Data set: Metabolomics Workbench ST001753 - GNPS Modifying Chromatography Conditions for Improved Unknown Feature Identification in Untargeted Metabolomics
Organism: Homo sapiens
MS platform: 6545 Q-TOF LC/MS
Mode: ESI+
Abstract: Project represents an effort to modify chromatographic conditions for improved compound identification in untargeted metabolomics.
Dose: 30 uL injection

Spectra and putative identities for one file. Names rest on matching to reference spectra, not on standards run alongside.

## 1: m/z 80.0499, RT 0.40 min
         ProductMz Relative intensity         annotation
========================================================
           51.9931                 47
           53.0390                385 C4H5+ loss of HCN
           78.0355                158
           80.0498               1000 C5H6N+ (precursor)
Interpretation: Ion formula C5H6N+; adduct and structure open. Class: Pyridines and derivatives. Estimated probability 1.00.

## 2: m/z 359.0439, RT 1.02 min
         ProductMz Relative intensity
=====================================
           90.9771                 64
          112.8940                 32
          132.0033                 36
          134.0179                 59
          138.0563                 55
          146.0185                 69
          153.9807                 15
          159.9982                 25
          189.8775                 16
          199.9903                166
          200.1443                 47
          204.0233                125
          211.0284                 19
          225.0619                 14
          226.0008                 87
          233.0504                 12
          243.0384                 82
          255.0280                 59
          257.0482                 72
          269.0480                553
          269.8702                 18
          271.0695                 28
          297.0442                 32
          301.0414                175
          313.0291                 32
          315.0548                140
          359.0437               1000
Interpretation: No confident match or formula.

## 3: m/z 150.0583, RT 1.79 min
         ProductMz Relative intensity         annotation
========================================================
           46.0279                 30
           46.9954                 22
           53.0393                 25
           56.0497               1000 C3H6N+ loss of C2H6O2S
           61.0109                853 C2H5S+ loss of C3H7NO2
           74.0237                116 C2H4NO2+ loss of C3H8S
           74.0604                 25
           84.0439                 43 C4H6NO+ loss of CH6OS
           85.0281                 23 C4H5O2+ loss of CH7NS
           87.0266                 76 C4H7S+ loss of CH5NO2
          102.0548                 50 C4H8NO2+ loss of CH4S
          104.0516                 26
          133.0318                 29 C5H9O2S+ loss of NH3
Interpretation: C5H11NO2S, seen as [M+H]+. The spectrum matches Methionine, CSCCC(N)C(=O)O (MSI level 2). (Organic acids and derivatives > Carboxylic acids and derivatives)

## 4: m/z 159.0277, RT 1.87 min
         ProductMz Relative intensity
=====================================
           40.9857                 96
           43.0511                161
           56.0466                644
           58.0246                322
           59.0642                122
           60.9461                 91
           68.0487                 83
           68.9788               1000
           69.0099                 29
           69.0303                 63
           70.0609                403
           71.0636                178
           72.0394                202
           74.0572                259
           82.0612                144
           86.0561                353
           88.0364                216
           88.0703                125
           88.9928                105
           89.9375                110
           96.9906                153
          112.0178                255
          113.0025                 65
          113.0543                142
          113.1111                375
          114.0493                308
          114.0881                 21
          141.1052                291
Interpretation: Unassigned.

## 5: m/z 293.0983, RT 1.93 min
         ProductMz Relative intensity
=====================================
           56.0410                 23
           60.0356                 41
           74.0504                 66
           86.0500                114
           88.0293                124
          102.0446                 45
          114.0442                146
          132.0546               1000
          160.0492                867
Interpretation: Not annotated.

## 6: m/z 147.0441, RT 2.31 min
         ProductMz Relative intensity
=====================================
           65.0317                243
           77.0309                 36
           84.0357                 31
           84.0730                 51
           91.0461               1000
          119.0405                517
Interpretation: No annotation.

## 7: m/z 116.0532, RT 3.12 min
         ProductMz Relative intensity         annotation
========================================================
           41.0397                 21
           42.0343                145 C2H4N+ loss of C3H6S
           43.0423                118
           44.0502                 29
           44.9806                 68
           55.0544                234 C4H7+ loss of CH3NS
           55.9349                125
           56.0497                 52 C3H6N+ loss of C2H4S
           57.0581                 22
           57.9872                 31
           58.0653                419 C3H8N+ loss of C2H2S
           58.9955               1000 C2H3S+ loss of C3H7N
           65.0390                181 C5H5+ loss of H5NS
           66.0468                 38
           67.0418                 91
           68.0497                474 C4H6N+ loss of CH4S
           70.0649                329 C4H8N+ loss of CH2S
           71.0747                 21
           72.9369                 56
           73.0101                 40
           74.9336                 39
           82.0652                206 C5H8N+ loss of H2S
           83.0725                 97
           97.0085                 22
           99.0259                276 C5H7S+ loss of NH3
Interpretation: Ion formula probably C5H10NS+. Estimated probability 0.89.

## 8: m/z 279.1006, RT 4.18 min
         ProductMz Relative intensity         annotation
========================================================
           56.0498                440           C3H6N+
           61.0109                 51           C2H5S+
           68.0514                 33
           70.0654                 87
           74.0608                 63          C3H8NO+
           81.0439                 39
           82.0503                 29
           82.0647                 35
           84.0449                753 C4H6NO+ loss of C6H13NO4S
           84.0808                 65
           85.0653                 81
           87.0793                 45
           96.0445                 27
           97.0283                 33
          102.0529                 38
          104.0529               1000 C4H10NS+ loss of C6H9NO5
          105.0573                 43
          114.0556                 81
          121.0881                 41
          122.0598                 40 C7H8NO+ loss of C3H11NO4S
          122.0977                 41
          130.0497                186 C5H8NO3+ loss of C5H11NO2S
          133.0320                588 C5H9O2S+ loss of C5H10N2O3
          143.0579                 35
          150.0591                318 C5H12NO2S+ loss of C5H7NO3
          154.0348                 38
          160.0465                 25
          167.0912                 58
          168.0663                 86 C8H10NO3+ loss of C2H9NO2S
          170.0618                 33
          176.9611                 29
          188.0378                 79
          216.0306                 42
          217.0136                 31
          236.1634                141
          243.0906                 29
Interpretation: [M+H]+ of C10H18N2O5S. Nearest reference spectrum gamma-Glutamylmethionine, C(CC(N)C(=O)O)C(=O)NC(CCSC)C(=O)O; the fit is partial, so an isomer is as likely. (Organic acids and derivatives / Carboxylic acids and derivatives)

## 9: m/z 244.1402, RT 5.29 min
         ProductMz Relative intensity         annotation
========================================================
           44.0510                 69
           45.0450                 87
           55.0182                278 C3H3O+ loss of C6H15N5O2
           60.0452                271 C2H6NO+ loss of C7H12N4O2
           60.0552                387
           70.0655                737 C4H8N+ loss of C5H10N4O3
           73.0260                 61
           82.0640                 55
           85.0641                101 C5H9O+ loss of C4H9N5O2
           96.0445                252 C5H6NO+ loss of C4H12N4O2
           97.0752                113 C5H9N2+ loss of C4H9N3O3
          106.0646                147 C7H8N+ loss of C2H10N4O3
          112.0867                397 C5H10N3+ loss of C4H8N2O3
          113.0940                170
          114.0665               1000 C4H8N3O+ loss of C5H10N2O2
          114.1010                 64
          115.0852                332
          137.0158                 61
          138.0658                358 C6H8N3O+ loss of C3H10N2O2
          141.1127                113 C6H13N4+ loss of C3H5NO3
          149.0699                 84
          150.0546                356
          155.0818                271 C7H11N2O2+ loss of C2H7N3O
          157.0965                202 C7H13N2O2+ loss of C2H5N3O
          164.0826                150 C8H10N3O+ loss of CH8N2O2
          168.0653                 76
          181.1090                 71 C8H13N4O+ loss of CH5NO2
          185.0965                683
          186.0938                 56
          192.0739                175
          197.0984                 65
          199.1187                 54 C8H15N4O2+ loss of CH3NO
          209.1036                704 C9H13N4O2+ loss of H2O + NH3
          226.1295                 84 C9H16N5O2+ loss of H2O
          227.1132                848 C9H15N4O3+ loss of NH3
          244.1403                157 C9H18N5O3+ (precursor)
Interpretation: Ion formula C9H18N5O3+; adduct and structure open. May be an in-source fragment. Estimated probability 0.97.

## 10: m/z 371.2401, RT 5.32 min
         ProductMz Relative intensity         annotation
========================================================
           60.0437                 21          C2H6NO+
           60.0548                 69
           70.0655                310           C4H8N+
           73.0478                 65
           83.0492                 18           C5H7O+
           94.0652                 24           C6H8N+
           98.0602                 23          C5H8NO+
          112.0872                 71         C5H10N3+
          118.0860                 52        C5H12NO2+
          120.0444                 34          C7H6NO+
          126.0542                 39         C6H8NO2+
          129.1024                 26        C6H13N2O+
          156.0787                 17
          157.1087                208        C6H13N4O+
          175.1196                 20 C6H15N4O2+ loss of C10H16N2O2
          195.1129                 43 C10H15N2O2+ loss of C6H16N4O2
          200.0550                 22
          205.9895                 20
          215.1396                206 C10H19N2O3+ loss of C6H12N4O
          216.1404                 17
          218.0670                 27
          237.1348                 33 C11H17N4O2+ loss of C5H14N2O2
          251.0285                 20
          252.1436                 24
          254.1603                186 C11H20N5O2+ loss of C5H11NO2
          255.1440                 37 C11H19N4O3+ loss of C5H12N2O
          255.1622                 24
          272.1722                174 C11H22N5O3+ loss of C5H9NO
          276.1682                 33      C13H20N6O+•
          309.2378                 25
          312.1930                 44 C15H26N3O4+ loss of CH5N3
          335.2180                 79 C16H27N6O2+ loss of 2 H2O
          353.2289                 99 C16H29N6O3+ loss of H2O
          354.2138                188 C16H28N5O4+ loss of NH3
          355.2163                 22
          371.2392               1000 C16H31N6O4+ (precursor)
Interpretation: C16H31N6O4+; most likely C16H30N6O4 as [M+H]+. No structure assigned. Class: Carboxylic acids and derivatives. Estimated probability 0.97.
Candidates for C16H30N6O4 [M+H]+, with the chance of each: Arg-Pro-Val, CC(C)C(NC(=O)C1CCCN1C(=O)C(N)CCCN=C(N)N)C(=O)O (0.47); other (0.53)

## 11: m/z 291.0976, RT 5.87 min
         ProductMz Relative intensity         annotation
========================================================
           42.0337                 47           C2H4N+
           44.0497                 58           C2H6N+
           68.0503                187           C4H6N+
           83.0483                 70           C5H7O+
           86.0960                 61
           91.0543                115            C7H7+
           97.0283                 64 C5H5O2+ loss of C9H10N2O3
          100.0394                360 C4H6NO2+ loss of C10H9NO3
          114.0524                 47
          118.0645                 52 C8H8N+ loss of C6H7NO5
          130.0641                146 C9H8N+ loss of C5H7NO5
          132.0433                146
          132.0806                174 C9H10N+ loss of C5H5NO5
          142.0656                156 C10H8N+ loss of C4H7NO5
          143.0590                 79
          143.0699                 47
          144.9957                127
          146.0514                243
          149.0052                 79
          157.0736                 61
          158.0598                895 C10H8NO+ loss of C4H7NO4
          158.0963                 78 C11H12N+ loss of C3H3NO5
          160.0763               1000 C10H10NO+ loss of C4H5NO4
          161.0783                 65
          167.0866                 46
          171.0905                 57
          175.0895                 55
          186.0545                 98 C11H8NO2+ loss of C3H7NO3
          199.0868                673 C12H11N2O+ loss of C2H4O4
          201.0987                160
          202.0846                 52
          218.8680                 84
          218.8983                 62
          245.0902                673
          246.1099                141
          291.0959                 66 C14H15N2O5+ (precursor)
Interpretation: C14H15N2O5+; most likely C14H14N2O5 as [M+H]+. No structure assigned. Estimated probability 0.93.

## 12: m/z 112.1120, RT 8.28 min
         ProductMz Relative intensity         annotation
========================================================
           40.9700                 35
           41.0388                878 C3H5+ loss of C4H9N
           44.0498                 54 C2H6N+ loss of C5H8
           52.0205                 38
           53.9391                 45
           55.0537                 86 C4H7+ loss of C3H7N
           55.9345                340
           56.0500               1000 C3H6N+ loss of C4H8
           57.9349                126
           65.0392                 49
           67.0549                217 C5H7+ loss of C2H7N
           68.0167                 75
           68.0502                 32
           68.9961                 23
           69.0442                 26
           69.0566                 50
           69.0700                372 C5H9+ loss of C2H5N
           69.9907                 30
           70.0657                115 C4H8N+ loss of C3H6
           70.9416                234
           70.9584                133
           70.9810                 52
           71.9293                384
           81.9372                434
           93.0710                 25
           95.0236                 31
           95.0851                100 C7H11+ loss of NH3
          112.1114                 77 C7H14N+ (precursor)
Interpretation: C7H14N+; most likely C7H13N as [M+H]+. No structure assigned. Estimated probability 0.90.

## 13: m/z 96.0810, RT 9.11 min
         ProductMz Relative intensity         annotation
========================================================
           41.0392                775 C3H5+ loss of C3H5N
           42.0344                 72 C2H4N+ loss of C4H6
           44.0499                 22
           51.0235                104 C4H3+ loss of C2H7N
           53.0390                 75 C4H5+ loss of C2H5N
           54.0343                 81 C3H4N+ loss of C3H6
           55.0551               1000 C4H7+ loss of C2H3N
           56.0502                 47 C3H6N+ loss of C3H4
           67.0422                 27
           67.0544                 58 C5H7+ loss of CH3N
           68.0507                156
           69.0704                 85 C5H9+ loss of HCN
           77.0389                904
           79.0546                430 C6H7+ loss of NH3
           80.0499                218 C5H6N+ loss of CH4
           81.0573                186
           96.0805                286 C6H10N+ (precursor)
Interpretation: Ion formula C6H10N+; adduct and structure open. Estimated probability 0.99.

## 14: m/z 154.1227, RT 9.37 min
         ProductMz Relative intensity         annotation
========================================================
           41.0391                 48 C3H5+ loss of C6H11NO
           44.0484                 22
           51.9392                 29
           55.0180               1000 C3H3O+ loss of C6H13N
           55.0542                 97 C4H7+ loss of C5H9NO
           56.0445                 28
           67.0545                399 C5H7+ loss of C4H9NO
           68.9431                120
           69.0333                 54
           69.0699                 83 C5H9+ loss of C4H7NO
           72.0807                 23
           79.0534                 44 C6H7+ loss of C3H9NO
           80.0547                 31
           81.0696                 56 C6H9+ loss of C3H7NO
           83.0502                 48
           83.0827                 67
           85.9470                 29
           91.0541                218 C7H7+ loss of C2H9NO
           93.0699                 78 C7H9+ loss of C2H7NO
           95.0857                332 C7H11+ loss of C2H5NO
           97.9326                 44
          109.1019                136 C8H13+ loss of CH3NO
          110.0957                 57 C7H12N+ loss of C2H4O
          112.1095                 27
          119.0855                135 C9H11+ loss of H2O + NH3
          126.1247                 54
          136.1104                117
          137.0960                143 C9H13O+ loss of NH3
          154.1218                100 C9H16NO+ (precursor)
Interpretation: [M+H-H2O]+, C9H17NO2, NCC1(CC(=O)O)CCCCC1, gabapentin [level 2]

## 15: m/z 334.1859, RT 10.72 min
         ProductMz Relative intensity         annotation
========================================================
           55.0176                 21
          154.1219                 85 C9H16NO+ loss of C6H12O6
          163.0061                 22
          166.1225                303 C10H16NO+ loss of C5H12O6
          188.0714                 21
          196.1324                 71 C11H18NO2+ loss of C4H10O5
          250.1452                 70
          262.1427                137 C15H20NO3+ loss of H8O4
          280.1559                 99
          298.1656                139 C15H24NO5+ loss of 2 H2O
          316.1749               1000 C15H26NO6+ loss of H2O
          317.1789                 62
          334.1857                135 C15H28NO7+ (precursor)
Interpretation: C15H28NO7+; most likely C15H27NO7 as [M+H]+. No structure assigned. Estimated probability 0.91.

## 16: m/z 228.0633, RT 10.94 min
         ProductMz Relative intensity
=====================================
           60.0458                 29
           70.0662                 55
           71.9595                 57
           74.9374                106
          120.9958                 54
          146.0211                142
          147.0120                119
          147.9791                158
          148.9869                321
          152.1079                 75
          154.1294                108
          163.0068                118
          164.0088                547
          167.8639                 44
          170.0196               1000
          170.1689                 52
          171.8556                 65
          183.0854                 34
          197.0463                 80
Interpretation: Not annotated.

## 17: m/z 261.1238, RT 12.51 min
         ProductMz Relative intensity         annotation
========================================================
           43.0547                 40            C3H7+
           46.0288                 34
           58.0659                104           C3H8N+
           70.0652                152 C4H8N+ loss of C10H9NO3
           74.0244                 71 C2H4NO2+ loss of C12H13NO
           82.0641                 42 C5H8N+ loss of C9H9NO3
           84.0801                109 C5H10N+ loss of C9H7NO3
           98.0591                118 C5H8NO+ loss of C9H9NO2
          110.0592                 39
          116.0704                407 C5H10NO2+ loss of C9H7NO
          117.0702                 21
          118.0663                 30
          128.0703                 70 C6H10NO2+ loss of C8H7NO
          128.9854                 31
          130.0648                229 C9H8N+ loss of C5H9NO3
          132.0443                163 C8H6NO+ loss of C6H11NO2
          132.0794                 46
          143.0359                 30
          144.0806                 36
          146.0598                 52 C9H8NO+ loss of C5H9NO2
          157.0763                 41 C10H9N2+ loss of C4H8O3
          158.0599               1000 C10H8NO+ loss of C4H9NO2
          160.0748                 67 C10H10NO+ loss of C4H7NO2
          160.1092                 29
          173.8928                 29
          175.0865                307 C10H11N2O+ loss of C4H6O2
          176.0679                 26
          176.0892                 35
          186.0538                122
          204.0626                 38
          215.1183                261 C13H15N2O+ loss of CH2O2
          261.1254                199 C14H17N2O3+ (precursor)
Interpretation: Ion formula C14H17N2O3+; adduct and structure open. Class: Carboxylic acids and derivatives. Estimated probability 0.91.

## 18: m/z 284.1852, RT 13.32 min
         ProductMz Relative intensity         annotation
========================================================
           43.0197                 86
           44.0504                103
           56.0499                492
           57.0529                 69
           61.0121                271
           70.0663                113
           72.0811                839          C4H10N+
           74.0606                704          C3H8NO+
           89.0598                 60
           91.0538                163 C7H7+ loss of C8H19NO4
           93.0696                 53
           98.0971                404 C6H12N+ loss of C9H14O4
           99.0540                 65
          100.1131                 61
          104.0528                119
          113.9775                 51
          116.1076                489 C6H14NO+ loss of C9H12O3
          119.0494                 91 C8H7O+ loss of C7H19NO3
          120.0802                180
          121.0656                 58 C8H9O+ loss of C7H17NO3
          125.9976                 65
          129.0697                 90 C10H9+ loss of C5H17NO4
          133.0640                115 C9H9O+ loss of C6H17NO3
          147.0810                 88 C10H11O+ loss of C5H15NO3
          151.0770                 86
          163.0736                 60
          175.0767                202
          175.1185                124
          177.0923                105
          207.1007                165 C12H15O3+ loss of C3H11NO
          210.1476                 92
          224.1253                 73
          242.1386                 53 C12H20NO4+ loss of C3H6
          248.1635                 54 C15H22NO2+ loss of 2 H2O
          266.1748                 84 C15H24NO3+ loss of H2O
          284.1858               1000 C15H26NO4+ (precursor)
Interpretation: C15H25NO4, [M+H]+: Alpha-hydroxy-metoprolol or an isomer (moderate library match). c1cc(C(O)COC)ccc1OCC(O)CNC(C)C. Belongs to Benzenoids > Phenol ethers.
